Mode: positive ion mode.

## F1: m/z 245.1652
84.0802 ... 587 (C5H10N+)
85.0795 ... 59
86.0951 ... 97 (C5H12N+)
91.0539 ... 726 (C7H7+)
92.0554 ... 72
97.0632 ... 52
98.0991 ... 67
102.0907 ... 99 (C5H12NO+)
105.0653 ... 67
106.0691 ... 63
106.0874 ... 64
109.0636 ... 140 (C7H9O+)
111.0423 ... 109
115.0525 ... 106
117.0696 ... 555 (C9H9+)
120.0819 ... 56
121.1025 ... 69
123.0797 ... 195
125.0543 ... 109
126.1169 ... 85
132.0799 ... 90 (C9H10N+)
133.1015 ... 51 (C10H13+)
134.0943 ... 388
137.0952 ... 50 (C9H13O+)
141.0633 ... 52
200.0775 ... 106
200.1425 ... 283 (C14H18N+ (CH3NO lost))
217.1692 ... 999 (C14H21N2+ (CO lost))
218.1730 ... 136
228.1290 ... 58
Result: Ion C15H21N2O+, likely [M+H]+ of C15H20N2O; structure open. Likely class: Carboxylic acids and derivatives. Estimated probability 0.95. RT = 2.3 min.
Possible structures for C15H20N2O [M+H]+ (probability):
- Verruculotoxin, OC1=NC(Cc2ccccc2)CN2CCCCC12: 0.35
- not listed: 0.65

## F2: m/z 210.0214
65.0388 ... 21
92.0498 ... 26
109.0096 ... 126 (C6H5S+)
120.0427 ... 87
123.0771 ... 21
136.0208 ... 191 (C7H6NS+ (C2H2O3 lost))
137.0046 ... 204 (C7H5OS+ (C2H3NO2 lost))
138.1263 ... 23
162.0019 ... 20
164.0157 ... 999 (C8H6NOS+ (CH2O2 lost))
165.0190 ... 62
182.0277 ... 58
192.0118 ... 262
193.0160 ... 38
210.0214 ... 343 (C9H8NO3S+ precursor)
Result: Ion C9H8NO3S+, likely [M+H]+ of C9H7NO3S; structure open. Estimated probability 0.97. RT = 2.6 min.
Possible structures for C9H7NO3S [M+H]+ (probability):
- 2-(2-oxo-1,3-benzothiazol-3-yl)acetic acid, O=C(O)Cn1c(=O)sc2ccccc21: 0.17
- 2-(2-thiophen-2-yl-1,3-oxazol-4-yl)acetic acid, O=C(O)Cc1coc(-c2cccs2)n1: 0.09
- not listed: 0.74

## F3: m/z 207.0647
79.0544 ... 47 (C6H7+)
83.0122 ... 36
91.0536 ... 32 (C7H7+)
93.0702 ... 25
95.0488 ... 44 (C6H7O+)
95.0855 ... 32
103.0531 ... 117 (C8H7+)
105.0427 ... 55
105.0696 ... 126 (C8H9+)
107.0480 ... 45 (C7H7O+)
109.0650 ... 44 (C7H9O+ (C4H2O3 lost))
115.0526 ... 39
119.0485 ... 56 (C8H7O+ (C3H4O3 lost))
120.0796 ... 351
121.0645 ... 30 (C8H9O+ (C3H2O3 lost))
123.0802 ... 53
125.0587 ... 36 (C7H9O2+ (C4H2O2 lost))
131.0461 ... 25
133.0650 ... 149 (C9H9O+ (C2H2O3 lost))
135.0442 ... 135 (C8H7O2+ (C3H4O2 lost))
137.0591 ... 158 (C8H9O2+ (C3H2O2 lost))
147.0433 ... 35 (C9H7O2+ (C2H4O2 lost))
148.0502 ... 50
149.0569 ... 34
151.0382 ... 410 (C8H7O3+ (C3H4O lost))
151.0744 ... 122 (C9H11O2+ (C2O2 lost))
152.0421 ... 28
161.0592 ... 904 (C10H9O2+ (CH2O2 lost))
162.0636 ... 138
163.0380 ... 128 (C9H7O3+ (C2H4O lost))
164.0425 ... 30
177.0540 ... 130 (C10H9O3+ (CH2O lost))
179.0667 ... 27
189.0543 ... 74 (C11H9O3+ (H2O lost))
190.0605 ... 74
207.0648 ... 999 (C11H11O4+ precursor)
Result: [M+H]+, C11H10O4, Cc1cc(O)cc2c(=O)oc(CO)cc12, 7-hydroxy-3-(hydroxymethyl)-5-methylisochromen-1-one [level 2]. (Phenylpropanoids and polyketides > Isocoumarins and derivatives). RT = 2.7 min

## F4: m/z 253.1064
91.0539 ... 88 (C7H7+)
105.0709 ... 115
115.0529 ... 83 (C9H7+)
119.0487 ... 187 (C8H7O+)
121.0260 ... 81
123.0434 ... 433
123.0807 ... 87
131.0487 ... 111 (C9H7O+)
133.0627 ... 202
137.0590 ... 84 (C8H9O2+)
143.0868 ... 96
147.0435 ... 314 (C9H7O2+)
147.0788 ... 139
160.0528 ... 193
161.0593 ... 778 (C10H9O2+ (C3H8O3 lost))
161.0930 ... 81
162.0630 ... 103
163.0737 ... 196 (C10H11O2+ (C3H6O3 lost))
165.0536 ... 312 (C9H9O3+ (C4H8O2 lost))
167.0323 ... 83 (C8H7O4+ (C5H10O lost))
174.0681 ... 96
175.0403 ... 245
175.0744 ... 687 (C11H11O2+ (C2H6O3 lost))
176.0450 ... 446
179.0667 ... 85
189.0530 ... 707 (C11H9O3+ (C2H8O2 lost))
189.0908 ... 480 (C12H13O2+ (CH2O2 + H2O lost))
191.0688 ... 392 (C11H11O3+ (C2H6O2 lost))
192.0412 ... 97
193.0493 ... 461 (C10H9O4+ (C3H8O lost))
193.0846 ... 179 (C11H13O3+ (C2H4O2 lost))
199.0753 ... 168 (C13H11O2+ (3 H2O lost))
207.0645 ... 999 (C11H11O4+ (C2H6O lost))
217.0840 ... 463
233.0785 ... 159
251.0891 ... 90
Result: Ion C13H17O5+, likely [M+H]+ of C13H16O5; structure open. Estimated probability 0.96. RT = 2.8 min

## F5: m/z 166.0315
77.0383 ... 46 (C6H5+ (C2H3NOS lost))
78.0459 ... 5
79.0540 ... 25 (C6H7+ (C2HNOS lost))
95.0485 ... 37 (C6H7O+ (C2HNS lost))
96.0012 ... 8
97.0095 ... 6
104.0486 ... 24 (C7H6N+ (CH2OS lost))
105.0439 ... 65
105.0682 ... 7
107.0487 ... 38 (C7H7O+ (CHNS lost))
108.0525 ... 7
111.0253 ... 45 (C6H7S+ (C2HNO lost))
120.0448 ... 6
121.0089 ... 31
123.0130 ... 11
125.0042 ... 6
132.0441 ... 33 (C8H6NO+ (H2S lost))
133.0512 ... 104 (C8H7NO+•)
134.0553 ... 11
135.0547 ... 10
136.0213 ... 7
138.0370 ... 18 (C7H8NS+ (CO lost))
139.0206 ... 60 (C7H7OS+ (HCN lost))
148.0206 ... 86 (C8H6NS+ (H2O lost))
149.0249 ... 7
150.0544 ... 9
151.0081 ... 197 (C7H5NOS+•)
152.0099 ... 21
153.0021 ... 7
164.0157 ... 43
166.0315 ... 999 (C8H8NOS+ precursor)
Result: The ion is C8H8NOS+. Estimated probability 0.99. RT = 3.0 min

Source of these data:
Species: Penicillium multicolor
Mass spectrometer: impact HD
Preparation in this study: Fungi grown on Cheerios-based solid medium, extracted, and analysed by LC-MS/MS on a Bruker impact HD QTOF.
Medium: Cheerios-based medium
Material: fungal culture extract
Project: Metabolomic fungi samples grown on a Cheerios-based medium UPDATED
Keywords: Metabolomic, fungi, Microbes, Cheerios
Repository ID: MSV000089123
